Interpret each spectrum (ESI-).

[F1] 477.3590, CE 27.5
59.0138 (20, C2H3O2-), 88.1018 (1), 252.2589 (2), 290.1872 (2), 293.2112 (3), 373.3472 (7, C26H45O- loss of C3H4O4), 395.2855 (3), 415.3576 (22, C28H47O2- loss of CH2O3), 417.3384 (29, C27H45O3- loss of C2H4O2), 477.3596 (100, C29H49O5- precursor)
Composition C29H49O5-; not identified further. Confidence 0.90.

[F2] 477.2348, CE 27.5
55.0188 (5, C3H3O-), 59.0139 (31, C2H3O2-), 71.0138 (50, C3H3O2-), 73.0295 (17, C3H5O2-), 75.0086 (10, C2H3O3-), 83.0137 (7, C4H3O2-), 85.0295 (27, C4H5O2-), 87.0086 (2, C3H3O3-), 89.0244 (16, C3H5O3-), 95.0136 (4, C5H3O2-), 99.0085 (6, C4H3O3-), 101.0245 (46, C4H5O3-), 113.0245 (26, C5H5O3-), 119.0347 (2, C4H7O4-), 125.0242 (2, C6H5O3-), 152.9955 (2), 159.0295 (3, C6H7O5-), 161.0455 (19, C6H9O5-), 179.0553 (2, C6H11O6-), 217.0869 (2, C13H13O3-), 315.1828 (12, C16H27O6- loss of C6H10O5), 477.2327 (100, C22H37O11- precursor)
Composition C22H37O11-; not identified further. Class: Prenol lipids. Confidence 1.00.

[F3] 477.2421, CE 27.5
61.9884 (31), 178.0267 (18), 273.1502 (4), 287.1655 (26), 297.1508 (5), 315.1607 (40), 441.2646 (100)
Unassigned.

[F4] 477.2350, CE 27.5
59.0138 (90, C2H3O2-), 71.0137 (61, C3H3O2-), 73.0294 (21, C3H5O2-), 83.0138 (10, C4H3O2-), 85.0294 (27, C4H5O2-), 89.0244 (23, C3H5O3-), 95.0138 (7, C5H3O2-), 99.0088 (8, C4H3O3-), 101.0244 (56, C4H5O3-), 113.0244 (33, C5H5O3-), 119.0349 (7, C4H7O4-), 152.9956 (5), 159.0296 (5, C6H7O5-), 161.0455 (18, C6H9O5-), 183.0452 (16, C12H7O2-), 315.1821 (11, C16H27O6- loss of C6H10O5), 417.2499 (100), 477.2353 (80, C22H37O11- precursor)
C22H37O11-; most likely C22H38O11 as [M-H]-. No structure assigned. Class: Prenol lipids. Confidence 0.93.

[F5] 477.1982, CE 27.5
59.0138 (69, C2H3O2-), 71.0138 (8, C3H3O2-), 73.0295 (4, C3H5O2-), 101.0243 (6, C4H5O3-), 113.0244 (5, C5H5O3-), 161.0454 (13, C6H9O5-), 166.0635 (67, C9H10O3-•), 181.0871 (100, C10H13O3-), 235.0829 (9, C9H15O7-), 417.1770 (45, C19H29O10- loss of C2H4O2)
Composition C21H33O12-; not identified further. Confidence 1.00.

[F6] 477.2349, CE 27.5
55.0187 (5, C3H3O-), 59.0138 (41, C2H3O2-), 71.0138 (41, C3H3O2-), 73.0294 (13, C3H5O2-), 83.0138 (7, C4H3O2-), 85.0295 (25, C4H5O2-), 89.0244 (17, C3H5O3-), 95.0136 (5, C5H3O2-), 99.0087 (6, C4H3O3-), 101.0243 (50, C4H5O3-), 113.0245 (24, C5H5O3-), 119.0350 (7, C4H7O4-), 161.0457 (11, C6H9O5-), 315.1822 (13, C16H27O6- loss of C6H10O5), 477.2337 (100, C22H37O11- precursor)
Composition C22H37O11-; not identified further. Class: Prenol lipids. Confidence 1.00.

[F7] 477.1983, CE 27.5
59.0138 (42, C2H3O2-), 71.0138 (31, C3H3O2-), 73.0294 (11, C3H5O2-), 89.0244 (50, C3H5O3-), 99.0087 (51, C4H3O3-), 101.0244 (18, C4H5O3-), 113.0245 (21, C5H5O3-), 115.0397 (4, C5H7O3-), 119.0351 (11, C4H7O4-), 131.0350 (9, C5H7O4-), 149.0455 (9, C5H9O5-), 179.0560 (4, C6H11O6-), 191.0564 (11, C7H11O6-), 379.1616 (100, C16H27O10- loss of C5H6O2)
Composition C21H33O12-; not identified further. Confidence 0.99.

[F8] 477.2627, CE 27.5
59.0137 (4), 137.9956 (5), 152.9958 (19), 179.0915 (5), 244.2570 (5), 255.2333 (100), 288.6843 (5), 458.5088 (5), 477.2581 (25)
Unknown.

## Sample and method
Study organism: Coptis chinensis
Instrument: Q Exactive
Dataset: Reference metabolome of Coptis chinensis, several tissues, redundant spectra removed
